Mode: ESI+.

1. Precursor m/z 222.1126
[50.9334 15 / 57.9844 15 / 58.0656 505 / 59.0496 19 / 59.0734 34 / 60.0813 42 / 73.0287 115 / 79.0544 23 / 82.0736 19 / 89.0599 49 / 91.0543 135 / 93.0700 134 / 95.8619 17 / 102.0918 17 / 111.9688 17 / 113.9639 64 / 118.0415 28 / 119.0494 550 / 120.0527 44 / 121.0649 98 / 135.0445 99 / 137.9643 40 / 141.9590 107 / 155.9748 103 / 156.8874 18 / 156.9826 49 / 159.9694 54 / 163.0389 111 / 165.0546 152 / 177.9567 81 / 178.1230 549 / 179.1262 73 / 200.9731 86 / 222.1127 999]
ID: Ion formula C12H16NO3+; adduct and structure open. (p = 1.00). Observed at 0.1 min.
Fragment ions: 58.0656 C3H8N+; 60.0813 C3H10N+; 73.0287 C3H5O2+; 79.0544 C6H7+; 91.0543 C7H7+; 93.0700 C7H9+; 119.0494 C8H7O+; 121.0649 C8H9O+; 135.0445 C8H7O2+ loss of C4H9NO; 163.0389 C9H7O3+ loss of C3H9N; 165.0546 C9H9O3+ loss of C3H7N; 178.1230 C11H16NO+ loss of CO2; 222.1127 C12H16NO3+ (precursor)

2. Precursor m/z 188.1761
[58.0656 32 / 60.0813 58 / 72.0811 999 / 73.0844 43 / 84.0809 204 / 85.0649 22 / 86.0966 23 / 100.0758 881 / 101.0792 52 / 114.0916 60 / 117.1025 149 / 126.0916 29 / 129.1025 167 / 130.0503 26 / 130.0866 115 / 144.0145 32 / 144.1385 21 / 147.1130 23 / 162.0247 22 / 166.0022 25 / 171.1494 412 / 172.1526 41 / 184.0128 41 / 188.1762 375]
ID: Level 2: N1-Acetylspermidine | C9H21N3O | [M+H]+ | CC(=O)NCCCNCCCCN. Observed at 0.2 min.
Fragment ions: 58.0656 C3H8N+; 60.0813 C3H10N+; 72.0811 C4H10N+ from *CCCCN; 84.0809 C5H10N+; 86.0966 C5H12N+; 100.0758 C5H10NO+ from *CCCNC(C)=O; 114.0916 C6H12NO+ loss of C3H10N2; 117.1025 C5H13N2O+ from *NCCCNC(C)=O; 129.1025 C6H13N2O+ from *CNCCCNC(C)=O; 171.1494 C9H19N2O+ loss of NH3; 188.1762 C9H22N3O+ (precursor)

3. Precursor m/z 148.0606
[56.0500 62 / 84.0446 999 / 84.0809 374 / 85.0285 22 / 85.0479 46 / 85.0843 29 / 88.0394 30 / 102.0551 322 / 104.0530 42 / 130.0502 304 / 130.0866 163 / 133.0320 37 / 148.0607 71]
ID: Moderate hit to glutamic acid, NC(CCC(=O)O)C(=O)O; C5H9NO4 as [M+H]+. The formula is firmer than the structure. Observed at 0.3 min.
Fragment ions: 56.0500 C3H6N+ loss of C2H4O4; 84.0446 C4H6NO+ loss of CH2O2 + H2O; 85.0285 C4H5O2+ loss of CH5NO2; 102.0551 C4H8NO2+ loss of CH2O2; 130.0502 C5H8NO3+ loss of H2O; 148.0607 C5H10NO4+ (precursor)

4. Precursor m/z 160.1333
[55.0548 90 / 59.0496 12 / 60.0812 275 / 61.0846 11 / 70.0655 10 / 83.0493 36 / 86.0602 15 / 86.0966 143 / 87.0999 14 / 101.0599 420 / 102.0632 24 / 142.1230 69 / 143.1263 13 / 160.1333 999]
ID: Ion formula C8H18NO2+; adduct and structure open. (p = 1.00). Observed at 0.3 min.
Fragment ions: 55.0548 C4H7+; 60.0812 C3H10N+; 83.0493 C5H7O+ loss of C3H11NO; 86.0966 C5H12N+ loss of C3H6O2; 101.0599 C5H9O2+ loss of C3H9N; 142.1230 C8H16NO+ loss of H2O; 160.1333 C8H18NO2+ (precursor)

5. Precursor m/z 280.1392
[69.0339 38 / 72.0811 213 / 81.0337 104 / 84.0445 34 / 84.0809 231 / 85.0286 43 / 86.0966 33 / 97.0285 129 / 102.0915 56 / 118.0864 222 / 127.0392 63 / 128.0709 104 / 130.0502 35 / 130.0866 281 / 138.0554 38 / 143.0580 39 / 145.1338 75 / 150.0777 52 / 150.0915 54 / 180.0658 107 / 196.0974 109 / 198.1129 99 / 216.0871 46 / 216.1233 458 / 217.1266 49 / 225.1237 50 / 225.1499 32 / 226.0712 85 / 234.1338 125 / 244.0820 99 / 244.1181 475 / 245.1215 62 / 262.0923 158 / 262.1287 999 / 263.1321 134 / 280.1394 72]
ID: Likely formula C11H21NO7 ([M+H]+, ion C11H22NO7+). (p = 1.00). Observed at 0.3 min.
Candidates for C11H21NO7 [M+H]+, with the chance of each: CC(C)C(NCC(=O)C(O)C(O)C(O)CO)C(=O)O 14%; N-(1-Deoxy-1-fructosyl)valine, CC(C)C(NCC1(O)OC(CO)C(O)C1O)C(=O)O 11%; N-(1-deoxy-fructopyranos-1-yl)-valine betaine, CC(C)C(NCC1(O)OCC(O)C(O)C1O)C(=O)O 9%; other 66%
Fragment ions: 72.0811 C4H10N+; 81.0337 C5H5O+; 84.0809 C5H10N+; 85.0286 C4H5O2+; 97.0285 C5H5O2+; 102.0915 C5H12NO+; 118.0864 C5H12NO2+; 127.0392 C6H7O3+; 128.0709 C6H10NO2+; 130.0866 C6H12NO2+; 150.0915 C9H12NO+; 180.0658 C9H10NO3+; 196.0974 C10H14NO3+ loss of CH8O4; 198.1129 C10H16NO3+ loss of CH6O4; 216.0871 C9H14NO5+ loss of C2H8O2; 216.1233 C10H18NO4+ loss of CH2O2 + H2O; 234.1338 C10H20NO5+ loss of CH2O2; 244.1181 C11H18NO5+ loss of 2 H2O; 262.1287 C11H20NO6+ loss of H2O; 280.1394 C11H22NO7+ (precursor)

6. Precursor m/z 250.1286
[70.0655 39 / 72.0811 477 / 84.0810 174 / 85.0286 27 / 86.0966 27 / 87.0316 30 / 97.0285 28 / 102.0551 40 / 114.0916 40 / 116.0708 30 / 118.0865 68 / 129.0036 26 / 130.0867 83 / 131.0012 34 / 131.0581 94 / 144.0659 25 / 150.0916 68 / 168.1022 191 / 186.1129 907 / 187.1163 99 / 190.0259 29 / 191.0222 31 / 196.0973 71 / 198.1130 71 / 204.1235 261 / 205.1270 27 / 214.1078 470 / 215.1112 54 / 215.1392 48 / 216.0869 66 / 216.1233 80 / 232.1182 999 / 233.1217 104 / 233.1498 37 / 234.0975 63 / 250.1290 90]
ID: Likely formula C10H19NO6 ([M+H]+, ion C10H20NO6+). (p = 0.99). Observed at 0.3 min.
Candidates for C10H19NO6 [M+H]+, with the chance of each: CC(C)C(NCC1(O)OCC(O)C1O)C(=O)O (in silico) 14%; CC(C)C(NCC(=O)C(O)C(O)CO)C(=O)O 13%; O=C(O)CCCCNCC1(O)OCC(O)C1O 4%; other 69%
Fragment ions: 72.0811 C4H10N+; 84.0810 C5H10N+; 118.0865 C5H12NO2+; 130.0867 C6H12NO2+; 150.0916 C9H12NO+; 168.1022 C9H14NO2+ loss of CH6O4; 186.1129 C9H16NO3+ loss of CH2O2 + H2O; 196.0973 C10H14NO3+ loss of 3 H2O; 204.1235 C9H18NO4+ loss of CH2O2; 214.1078 C10H16NO4+ loss of 2 H2O; 216.0869 C9H14NO5+ loss of CH6O; 232.1182 C10H18NO5+ loss of H2O; 234.0975 C9H16NO6+ loss of CH4; 250.1290 C10H20NO6+ (precursor)

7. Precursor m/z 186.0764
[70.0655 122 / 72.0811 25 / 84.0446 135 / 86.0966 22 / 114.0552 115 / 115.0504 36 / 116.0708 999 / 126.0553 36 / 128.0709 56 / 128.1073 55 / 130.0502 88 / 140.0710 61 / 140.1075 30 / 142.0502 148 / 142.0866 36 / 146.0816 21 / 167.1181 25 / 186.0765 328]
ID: Ion formula C8H12NO4+; adduct and structure open. (p = 0.91). Observed at 0.3 min.
Fragment ions: 70.0655 C4H8N+; 84.0446 C4H6NO+; 114.0552 C5H8NO2+ loss of C3H4O2; 116.0708 C5H10NO2+ loss of C3H2O2; 128.0709 C6H10NO2+ loss of C2H2O2; 130.0502 C5H8NO3+ loss of C3H4O; 140.0710 C7H10NO2+ loss of CH2O2; 142.0502 C6H8NO3+ loss of C2H4O; 186.0765 C8H12NO4+ (precursor)

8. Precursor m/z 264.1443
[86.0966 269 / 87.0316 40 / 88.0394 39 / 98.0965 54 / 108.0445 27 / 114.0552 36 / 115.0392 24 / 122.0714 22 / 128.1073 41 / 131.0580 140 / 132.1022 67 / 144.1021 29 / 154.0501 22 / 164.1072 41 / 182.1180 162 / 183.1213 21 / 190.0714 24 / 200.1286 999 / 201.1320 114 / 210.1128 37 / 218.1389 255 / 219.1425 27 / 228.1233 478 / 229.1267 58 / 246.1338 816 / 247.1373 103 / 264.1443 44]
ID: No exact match. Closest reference: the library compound, CC(C)CC(NC(C=O)C(O)C(O)C(O)CO)C(=O)O ([M+H]+ 294.1547), shifted by -30.0106 (-CH2O). So [M+H]+ of C11H21NO6. Treat the relationship as a lead only. Observed at 0.4 min.
Fragment ions: 86.0966 C5H12N+; 88.0394 C3H6NO2+; 98.0965 C6H12N+; 114.0552 C5H8NO2+; 128.1073 C7H14NO+; 132.1022 C6H14NO2+; 144.1021 C7H14NO2+; 164.1072 C10H14NO+; 182.1180 C10H16NO2+ loss of CH6O4; 190.0714 C7H12NO5+ loss of C4H10O; 200.1286 C10H18NO3+ loss of CH2O2 + H2O; 210.1128 C11H16NO3+ loss of 3 H2O; 218.1389 C10H20NO4+ loss of CH2O2; 228.1233 C11H18NO4+ loss of 2 H2O; 246.1338 C11H20NO5+ loss of H2O; 264.1443 C11H22NO6+ (precursor)

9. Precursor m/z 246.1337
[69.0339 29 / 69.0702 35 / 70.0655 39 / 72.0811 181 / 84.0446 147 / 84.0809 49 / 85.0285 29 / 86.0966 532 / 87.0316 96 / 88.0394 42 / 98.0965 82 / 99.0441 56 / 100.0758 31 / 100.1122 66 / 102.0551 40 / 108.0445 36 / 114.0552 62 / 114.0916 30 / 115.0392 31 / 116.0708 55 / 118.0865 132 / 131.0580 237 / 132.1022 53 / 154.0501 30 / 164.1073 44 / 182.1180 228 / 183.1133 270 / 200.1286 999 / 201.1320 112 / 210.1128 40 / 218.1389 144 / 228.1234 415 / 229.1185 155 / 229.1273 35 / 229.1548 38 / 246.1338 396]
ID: Ion formula C11H20NO5+; adduct and structure open. (p = 0.95). Observed at 0.4 min.
Fragment ions: 72.0811 C4H10N+; 84.0446 C4H6NO+; 84.0809 C5H10N+; 86.0966 C5H12N+; 88.0394 C3H6NO2+; 98.0965 C6H12N+; 99.0441 C5H7O2+; 100.1122 C6H14N+; 114.0552 C5H8NO2+; 116.0708 C5H10NO2+; 118.0865 C5H12NO2+; 132.1022 C6H14NO2+; 164.1073 C10H14NO+ loss of CH6O4; 182.1180 C10H16NO2+ loss of CH2O2 + H2O; 200.1286 C10H18NO3+ loss of CH2O2; 218.1389 C10H20NO4+ loss of CO; 228.1234 C11H18NO4+ loss of H2O; 246.1338 C11H20NO5+ (precursor)

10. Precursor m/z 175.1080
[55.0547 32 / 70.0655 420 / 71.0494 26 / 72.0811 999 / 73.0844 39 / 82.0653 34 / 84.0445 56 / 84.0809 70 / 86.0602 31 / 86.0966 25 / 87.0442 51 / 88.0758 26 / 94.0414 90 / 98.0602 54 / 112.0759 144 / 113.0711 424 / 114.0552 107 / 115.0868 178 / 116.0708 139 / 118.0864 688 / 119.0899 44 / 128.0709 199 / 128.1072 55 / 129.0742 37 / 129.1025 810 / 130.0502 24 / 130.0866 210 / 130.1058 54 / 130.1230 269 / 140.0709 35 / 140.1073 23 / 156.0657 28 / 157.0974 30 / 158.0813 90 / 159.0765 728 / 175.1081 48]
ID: Level 3: C7H14N2O3 | [M+H]+ | Gly-Val or isomer | CC(C)C(NC(=O)CN)C(=O)O. Observed at 0.4 min.
Fragment ions: 55.0547 C4H7+; 70.0655 C4H8N+; 72.0811 C4H10N+; 84.0445 C4H6NO+ loss of C3H9NO2; 84.0809 C5H10N+ loss of C2H5NO3; 86.0966 C5H12N+ loss of C2H3NO3; 87.0442 C4H7O2+ loss of C3H8N2O; 98.0602 C5H8NO+ loss of C2H7NO2; 113.0711 C5H9N2O+ loss of C2H6O2; 114.0552 C5H8NO2+ loss of C2H7NO; 115.0868 C5H11N2O+ loss of C2H4O2; 116.0708 C5H10NO2+ loss of C2H5NO; 118.0864 C5H12NO2+ loss of C2H3NO; 128.0709 C6H10NO2+ loss of CH5NO; 129.1025 C6H13N2O+ loss of CH2O2; 130.0866 C6H12NO2+ loss of CH3NO; 157.0974 C7H13N2O2+ loss of H2O; 159.0765 C6H11N2O3+ loss of CH4; 175.1081 C7H15N2O3+ (precursor)

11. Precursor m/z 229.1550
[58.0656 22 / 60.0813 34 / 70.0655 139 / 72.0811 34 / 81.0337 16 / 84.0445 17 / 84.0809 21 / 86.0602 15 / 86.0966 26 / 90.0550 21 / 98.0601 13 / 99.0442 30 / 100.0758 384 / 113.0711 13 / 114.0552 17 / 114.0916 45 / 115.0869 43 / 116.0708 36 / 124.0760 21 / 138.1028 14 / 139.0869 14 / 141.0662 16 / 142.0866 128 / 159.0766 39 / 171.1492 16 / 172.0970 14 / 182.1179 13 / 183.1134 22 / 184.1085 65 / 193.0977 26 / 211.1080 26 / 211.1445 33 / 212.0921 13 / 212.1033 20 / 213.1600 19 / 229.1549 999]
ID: Tentative composition C11H21N2O3+. (p = 0.58). Observed at 0.4 min.
Fragment ions: 58.0656 C3H8N+; 60.0813 C3H10N+; 70.0655 C4H8N+; 72.0811 C4H10N+; 81.0337 C5H5O+; 84.0445 C4H6NO+; 84.0809 C5H10N+; 86.0966 C5H12N+; 90.0550 C3H8NO2+; 99.0442 C5H7O2+; 100.0758 C5H10NO+; 114.0552 C5H8NO2+; 114.0916 C6H12NO+; 115.0869 C5H11N2O+; 116.0708 C5H10NO2+; 124.0760 C7H10NO+; 141.0662 C6H9N2O2+ loss of C5H12O; 142.0866 C7H12NO2+ loss of C4H9NO; 159.0766 C6H11N2O3+ loss of C5H10; 171.1492 C9H19N2O+ loss of C2H2O2; 183.1134 C9H15N2O2+ loss of C2H6O; 211.1445 C11H19N2O2+ loss of H2O; 229.1549 C11H21N2O3+ (precursor)

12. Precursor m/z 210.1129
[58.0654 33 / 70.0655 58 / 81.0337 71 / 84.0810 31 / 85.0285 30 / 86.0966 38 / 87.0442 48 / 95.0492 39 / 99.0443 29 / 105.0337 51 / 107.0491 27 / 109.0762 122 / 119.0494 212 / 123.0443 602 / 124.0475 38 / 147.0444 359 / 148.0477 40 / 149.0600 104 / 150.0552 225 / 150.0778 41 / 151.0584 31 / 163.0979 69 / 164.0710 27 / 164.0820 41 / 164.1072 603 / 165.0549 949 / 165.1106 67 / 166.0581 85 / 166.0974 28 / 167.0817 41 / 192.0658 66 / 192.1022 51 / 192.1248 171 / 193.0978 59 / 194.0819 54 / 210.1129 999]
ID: Likely formula C11H15NO3 ([M+H]+, ion C11H16NO3+). Class: Carboxylic acids and derivatives. (p = 0.97). Observed at 0.4 min.
Candidates for C11H15NO3 [M+H]+, with the chance of each: CN(C)C(Cc1ccc(O)cc1)C(=O)O 12%; other 88%
Fragment ions: 70.0655 C4H8N+; 81.0337 C5H5O+; 86.0966 C5H12N+; 87.0442 C4H7O2+; 95.0492 C6H7O+; 105.0337 C7H5O+; 119.0494 C8H7O+ loss of C3H9NO2; 123.0443 C7H7O2+ loss of C4H9NO; 147.0444 C9H7O2+ loss of C2H9NO; 149.0600 C9H9O2+ loss of C2H7NO; 150.0552 C8H8NO2+ loss of C3H8O; 164.1072 C10H14NO+ loss of CH2O2; 165.0549 C9H9O3+ loss of C2H7N; 192.1022 C11H14NO2+ loss of H2O; 194.0819 C10H12NO3+ loss of CH4; 210.1129 C11H16NO3+ (precursor)

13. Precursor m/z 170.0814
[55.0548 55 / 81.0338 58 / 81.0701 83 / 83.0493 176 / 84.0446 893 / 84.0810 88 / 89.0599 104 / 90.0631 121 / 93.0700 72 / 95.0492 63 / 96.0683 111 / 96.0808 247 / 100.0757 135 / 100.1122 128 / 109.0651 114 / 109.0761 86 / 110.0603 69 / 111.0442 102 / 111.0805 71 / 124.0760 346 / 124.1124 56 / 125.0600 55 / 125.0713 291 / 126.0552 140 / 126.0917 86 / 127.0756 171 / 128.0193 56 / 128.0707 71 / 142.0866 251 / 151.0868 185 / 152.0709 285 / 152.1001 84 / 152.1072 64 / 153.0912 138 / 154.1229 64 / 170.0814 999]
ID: Ion formula C8H12NO3+; adduct and structure open. (p = 0.99). Observed at 0.4 min.
Fragment ions: 55.0548 C4H7+; 81.0338 C5H5O+ loss of C3H7NO2; 81.0701 C6H9+ loss of C2H3NO3; 83.0493 C5H7O+ loss of C3H5NO2; 84.0446 C4H6NO+ loss of C4H6O2; 84.0810 C5H10N+ loss of C3H2O3; 89.0599 C4H9O2+ loss of C4H3NO; 93.0700 C7H9+ loss of CH3NO3; 95.0492 C6H7O+ loss of C2H5NO2; 96.0808 C6H10N+ loss of C2H2O3; 100.0757 C5H10NO+ loss of C3H2O2; 109.0651 C7H9O+ loss of CH3NO2; 110.0603 C6H8NO+ loss of C2H4O2; 111.0442 C6H7O2+ loss of C2H5NO; 111.0805 C7H11O+ loss of CHNO2; 124.0760 C7H10NO+ loss of CH2O2; 125.0600 C7H9O2+ loss of CH3NO; 126.0552 C6H8NO2+ loss of C2H4O; 126.0917 C7H12NO+ loss of CO2; 127.0756 C7H11O2+ loss of HNCO; 128.0707 C6H10NO2+ loss of C2H2O; 142.0866 C7H12NO2+ loss of CO; 152.0709 C8H10NO2+ loss of H2O; 170.0814 C8H12NO3+ (precursor)

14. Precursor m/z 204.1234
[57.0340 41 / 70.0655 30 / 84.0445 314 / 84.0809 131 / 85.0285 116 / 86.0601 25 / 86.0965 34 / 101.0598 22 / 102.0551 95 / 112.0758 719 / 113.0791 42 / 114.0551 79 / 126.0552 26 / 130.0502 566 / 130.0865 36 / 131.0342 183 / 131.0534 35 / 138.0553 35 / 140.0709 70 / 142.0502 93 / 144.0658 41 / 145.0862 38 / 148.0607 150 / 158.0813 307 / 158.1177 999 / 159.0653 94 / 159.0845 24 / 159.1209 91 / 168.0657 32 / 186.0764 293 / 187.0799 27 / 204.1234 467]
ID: Ion formula C9H18NO4+; adduct and structure open. Class: Carboxylic acids and derivatives. (p = 1.00). Observed at 0.4 min.
Fragment ions: 57.0340 C3H5O+; 84.0445 C4H6NO+; 84.0809 C5H10N+; 85.0285 C4H5O2+; 102.0551 C4H8NO2+; 112.0758 C6H10NO+ loss of C3H8O3; 114.0551 C5H8NO2+ loss of C4H10O2; 130.0502 C5H8NO3+ loss of C4H10O; 131.0342 C5H7O4+ loss of C4H11N; 140.0709 C7H10NO2+ loss of C2H8O2; 142.0502 C6H8NO3+ loss of C3H10O; 144.0658 C6H10NO3+ loss of C3H8O; 148.0607 C5H10NO4+ loss of C4H8; 158.0813 C7H12NO3+ loss of C2H6O; 158.1177 C8H16NO2+ loss of CH2O2; 159.0653 C7H11O4+ loss of C2H7N; 204.1234 C9H18NO4+ (precursor)

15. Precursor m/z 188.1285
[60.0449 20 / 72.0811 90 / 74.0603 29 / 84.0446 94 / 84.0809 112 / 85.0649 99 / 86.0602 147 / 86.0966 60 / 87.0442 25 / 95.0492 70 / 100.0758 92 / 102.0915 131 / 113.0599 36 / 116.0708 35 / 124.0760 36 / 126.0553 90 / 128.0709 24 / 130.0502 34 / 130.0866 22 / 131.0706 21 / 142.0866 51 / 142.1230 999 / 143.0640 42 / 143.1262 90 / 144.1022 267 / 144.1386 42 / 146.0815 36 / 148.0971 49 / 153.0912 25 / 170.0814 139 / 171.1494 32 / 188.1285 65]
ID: Likely formula C9H17NO3 ([M+H]+, ion C9H18NO3+). (p = 0.93). Observed at 0.5 min.
Fragment ions: 72.0811 C4H10N+; 84.0446 C4H6NO+; 84.0809 C5H10N+; 85.0649 C5H9O+; 86.0602 C4H8NO+; 86.0966 C5H12N+; 95.0492 C6H7O+ loss of C3H11NO2; 100.0758 C5H10NO+ loss of C4H8O2; 102.0915 C5H12NO+ loss of C4H6O2; 126.0553 C6H8NO2+ loss of C3H10O; 142.0866 C7H12NO2+ loss of C2H6O; 142.1230 C8H16NO+ loss of CH2O2; 144.1022 C7H14NO2+ loss of C2H4O; 144.1386 C8H18NO+ loss of CO2; 148.0971 C6H14NO3+ loss of C3H4; 188.1285 C9H18NO3+ (precursor)

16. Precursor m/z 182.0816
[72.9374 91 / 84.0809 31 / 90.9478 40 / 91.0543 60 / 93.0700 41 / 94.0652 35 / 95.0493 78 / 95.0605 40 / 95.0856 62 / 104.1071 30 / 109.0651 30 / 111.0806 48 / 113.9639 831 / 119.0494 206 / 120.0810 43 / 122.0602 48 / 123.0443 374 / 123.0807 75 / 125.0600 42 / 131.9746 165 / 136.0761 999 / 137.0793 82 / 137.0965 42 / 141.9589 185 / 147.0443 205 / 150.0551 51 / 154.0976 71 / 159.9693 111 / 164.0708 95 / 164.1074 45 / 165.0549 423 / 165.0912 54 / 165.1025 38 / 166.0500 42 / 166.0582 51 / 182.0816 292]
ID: Tyrosine, NC(Cc1ccc(O)cc1)C(=O)O; C9H11NO3, [M+H]+. No standard was run. (p = 0.92). Observed at 0.5 min.
Candidates for C9H11NO3 [M+H]+, with the chance of each: Tyrosine, NC(Cc1ccc(O)cc1)C(=O)O 92%; other 8%
Fragment ions: 91.0543 C7H7+ benzyl/tropylium; 93.0700 C7H9+ loss of C2H3NO3; 95.0493 C6H7O+ from *c1ccc(O)cc1; 95.0856 C7H11+ loss of C2HNO3; 111.0806 C7H11O+ loss of C2HNO2; 119.0494 C8H7O+ loss of CH5NO2; 120.0810 C8H10N+ phenylalanine immonium; 122.0602 C7H8NO+ loss of C2H4O2; 123.0443 C7H7O2+ loss of C2H5NO; 123.0807 C8H11O+ loss of CHNO2; 125.0600 C7H9O2+ loss of C2H3NO; 136.0761 C8H10NO+ tyrosine immonium; 147.0443 C9H7O2+ loss of H2O + NH3; 150.0551 C8H8NO2+ loss of CH4O; 164.0708 C9H10NO2+ loss of H2O; 165.0549 C9H9O3+ loss of NH3; 166.0500 C8H8NO3+ loss of CH4; 182.0816 C9H12NO3+ (precursor)

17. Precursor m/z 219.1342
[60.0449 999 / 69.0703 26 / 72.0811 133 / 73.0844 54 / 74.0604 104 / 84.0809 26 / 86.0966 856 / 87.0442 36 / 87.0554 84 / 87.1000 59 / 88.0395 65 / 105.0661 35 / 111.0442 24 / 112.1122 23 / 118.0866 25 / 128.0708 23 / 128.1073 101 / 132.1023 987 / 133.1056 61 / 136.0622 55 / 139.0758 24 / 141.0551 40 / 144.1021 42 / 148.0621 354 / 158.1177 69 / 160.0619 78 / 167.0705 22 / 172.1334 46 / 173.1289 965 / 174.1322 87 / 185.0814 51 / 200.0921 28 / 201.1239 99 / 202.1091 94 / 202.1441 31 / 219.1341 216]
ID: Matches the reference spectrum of Serylleucine. Formula C9H18N2O4, ion [M+H]+, structure CC(C)CC(NC(=O)C(N)CO)C(=O)O. Alternative with the same formula: Ser-Ile (CCC(C)C(NC(=O)C(N)CO)C(=O)O). Observed at 0.5 min.
Fragment ions: 60.0449 C2H6NO+; 69.0703 C5H9+; 72.0811 C4H10N+; 74.0604 C3H8NO+; 84.0809 C5H10N+; 86.0966 C5H12N+; 87.0554 C3H7N2O+; 105.0661 C3H9N2O2+; 128.1073 C7H14NO+ loss of C2H5NO3; 132.1023 C6H14NO2+ loss of C3H5NO2; 144.1021 C7H14NO2+ loss of C2H5NO2; 173.1289 C8H17N2O2+ loss of CH2O2; 201.1239 C9H17N2O3+ loss of H2O; 219.1341 C9H19N2O4+ (precursor)

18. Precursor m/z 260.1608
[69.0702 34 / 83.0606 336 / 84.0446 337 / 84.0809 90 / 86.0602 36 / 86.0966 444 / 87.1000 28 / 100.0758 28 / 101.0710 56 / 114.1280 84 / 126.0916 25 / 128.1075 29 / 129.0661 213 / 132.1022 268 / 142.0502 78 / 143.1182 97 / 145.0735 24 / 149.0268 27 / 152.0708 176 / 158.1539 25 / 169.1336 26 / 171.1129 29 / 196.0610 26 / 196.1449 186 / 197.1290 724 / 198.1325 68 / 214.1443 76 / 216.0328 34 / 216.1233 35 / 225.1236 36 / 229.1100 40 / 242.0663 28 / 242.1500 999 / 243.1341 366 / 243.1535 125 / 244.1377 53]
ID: Likely formula C11H21N3O4 ([M+H]+, ion C11H22N3O4+). Class: Carboxylic acids and derivatives. (p = 0.98). Observed at 0.6 min.
Candidates for C11H21N3O4 [M+H]+, with the chance of each: Gln-Ile, CCC(C)C(NC(=O)C(N)CCC(N)=O)C(=O)O 10%; Gln-Leu, CC(C)CC(NC(=O)C(N)CCC(N)=O)C(=O)O 6%; other 84%
Fragment ions: 83.0606 C4H7N2+; 84.0446 C4H6NO+; 84.0809 C5H10N+; 86.0966 C5H12N+; 101.0710 C4H9N2O+; 114.1280 C7H16N+; 129.0661 C5H9N2O2+; 132.1022 C6H14NO2+; 142.0502 C6H8NO3+; 143.1182 C7H15N2O+; 152.0708 C8H10NO2+; 196.1449 C10H18N3O+ loss of CH2O2 + H2O; 197.1290 C10H17N2O2+ loss of CH5NO2; 242.1500 C11H20N3O3+ loss of H2O; 243.1341 C11H19N2O4+ loss of NH3

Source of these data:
Species: Homo sapiens
MS platform: Q Exactive
Study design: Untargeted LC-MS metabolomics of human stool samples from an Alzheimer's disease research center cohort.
Material: stool
Project: U19 Stanford ADRC Samples
